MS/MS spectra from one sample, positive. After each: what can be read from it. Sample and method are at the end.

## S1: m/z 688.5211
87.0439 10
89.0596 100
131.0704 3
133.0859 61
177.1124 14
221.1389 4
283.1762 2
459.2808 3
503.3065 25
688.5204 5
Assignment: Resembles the [M+NH4]+ spectrum of Polidocanol (CCCCCCCCCCCCOCCOCCOCCOCCOCCOCCOCCOCCOCCO, m/z 600.4681); the precursor differs by +C4H8O2. (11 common, 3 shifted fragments) So [M+NH4]+ of C34H70O12. The link is tentative. Retention 713 s.
Peak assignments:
- m/z 87.0439 C4H7O2+
- m/z 89.0596 C4H9O2+
- m/z 131.0704 C6H11O3+
- m/z 177.1124 C8H17O4+
- m/z 221.1389 C10H21O5+
- m/z 283.1762 C12H27O7+
- m/z 459.2808 C20H43O11+
- m/z 503.3065 C22H47O12+
- m/z 688.5204 C34H74NO12+ precursor

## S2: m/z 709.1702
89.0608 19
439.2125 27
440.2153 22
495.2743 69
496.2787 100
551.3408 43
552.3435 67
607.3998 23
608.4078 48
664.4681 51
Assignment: No confident match or formula. Retention 713 s.

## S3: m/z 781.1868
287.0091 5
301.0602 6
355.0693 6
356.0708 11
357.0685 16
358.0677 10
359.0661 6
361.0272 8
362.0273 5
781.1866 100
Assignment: Not annotated. Retention 709 s.

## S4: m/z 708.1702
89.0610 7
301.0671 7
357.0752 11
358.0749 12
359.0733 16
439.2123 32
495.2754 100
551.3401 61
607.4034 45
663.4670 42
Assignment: No confident match or formula. Retention 715 s.

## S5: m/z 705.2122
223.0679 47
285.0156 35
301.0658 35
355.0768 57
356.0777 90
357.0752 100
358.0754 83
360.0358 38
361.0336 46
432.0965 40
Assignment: No annotation. Retention 719 s.

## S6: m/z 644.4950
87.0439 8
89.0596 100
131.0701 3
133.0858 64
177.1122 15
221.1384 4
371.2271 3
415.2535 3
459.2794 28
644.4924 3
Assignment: Ion C32H70NO11+, likely [M+NH4]+ of C32H66O11; structure open. Class: Organooxygen compounds. Estimated probability 0.90. Retention 716 s.
Peak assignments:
- m/z 87.0439 C4H7O2+
- m/z 89.0596 C4H9O2+
- m/z 177.1122 C8H17O4+
- m/z 459.2794 C20H43O11+
- m/z 644.4924 C32H70NO11+ precursor
Ranked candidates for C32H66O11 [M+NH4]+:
- CCCCCCCCCCCCOCCOCCOCCOCCOCCOCCOCCOCCOCCOCCO: 37%
- CC(C)CC(C)CC(CC(C)C)OCCOCCOCCOCCOCCOCCOCCOCCOCCOCCO: 6%
- CCCCCCCCCCC(C)OCCOCCOCCOCCOCCOCCOCCOCCOCCOCCO (in silico): 4%
- none of these: 53%

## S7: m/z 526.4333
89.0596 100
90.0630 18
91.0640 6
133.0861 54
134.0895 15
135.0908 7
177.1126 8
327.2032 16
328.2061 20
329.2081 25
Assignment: Ion C27H60NO8+, likely [M+NH4]+ of C27H56O8; structure open. Class: Organooxygen compounds. Estimated probability 0.90. Retention 718 s.
Peak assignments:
- m/z 327.2032 C14H31O8+
Ranked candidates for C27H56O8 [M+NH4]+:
- CCCCCCCCCCCCCOCCOCCOCCOCCOCCOCCOCCO: 18%
- CCCCCCCCCCCC(C)OCCOCCOCCOCCOCCOCCOCCO (in silico): 6%
- none of these: 76%

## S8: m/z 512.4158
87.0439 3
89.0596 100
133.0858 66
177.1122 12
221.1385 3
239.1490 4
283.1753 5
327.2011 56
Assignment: Ion C26H58NO8+, likely [M+NH4]+ of C26H54O8; structure open. Class: Organooxygen compounds. Estimated probability 0.96. Retention 719 s.
Peak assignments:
- m/z 89.0596 C4H9O2+
- m/z 177.1122 C8H17O4+
- m/z 239.1490 C10H23O6+
- m/z 283.1753 C12H27O7+
- m/z 327.2011 C14H31O8+
Ranked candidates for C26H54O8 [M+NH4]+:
- Dodecylheptaglycol, CCCCCCCCCCCCOCCOCCOCCOCCOCCOCCOCCO: 30%
- CCCCCCCCCCC(C)OCCOCCOCCOCCOCCOCCOCCO (in silico): 5%
- none of these: 65%

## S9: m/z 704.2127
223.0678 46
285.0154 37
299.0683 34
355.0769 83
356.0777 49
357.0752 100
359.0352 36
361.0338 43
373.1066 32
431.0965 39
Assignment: Unknown. Retention 713 s.

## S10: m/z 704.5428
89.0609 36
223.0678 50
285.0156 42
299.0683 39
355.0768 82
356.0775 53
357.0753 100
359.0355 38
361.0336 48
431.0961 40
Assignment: Not annotated. Retention 714 s.

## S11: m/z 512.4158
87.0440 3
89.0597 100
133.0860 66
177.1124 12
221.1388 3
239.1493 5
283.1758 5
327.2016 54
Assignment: Ion C26H58NO8+, likely [M+NH4]+ of C26H54O8; structure open. Class: Organooxygen compounds. Estimated probability 0.96. Retention 714 s.
Peak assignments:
- m/z 89.0597 C4H9O2+
- m/z 177.1124 C8H17O4+
- m/z 239.1493 C10H23O6+
- m/z 283.1758 C12H27O7+
- m/z 327.2016 C14H31O8+
Ranked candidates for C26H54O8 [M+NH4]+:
- Dodecylheptaglycol, CCCCCCCCCCCCOCCOCCOCCOCCOCCOCCOCCO: 30%
- CCCCCCCCCCC(C)OCCOCCOCCOCCOCCOCCOCCO (in silico): 5%
- none of these: 65%

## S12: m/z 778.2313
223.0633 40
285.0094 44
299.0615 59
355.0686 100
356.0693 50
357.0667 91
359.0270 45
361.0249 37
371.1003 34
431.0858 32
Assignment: No annotation. Retention 719 s.

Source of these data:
Acquired on: Orbitrap ID-X
Run type: blank
Method: Orbitrap ID-X LC-MS/MS
Project: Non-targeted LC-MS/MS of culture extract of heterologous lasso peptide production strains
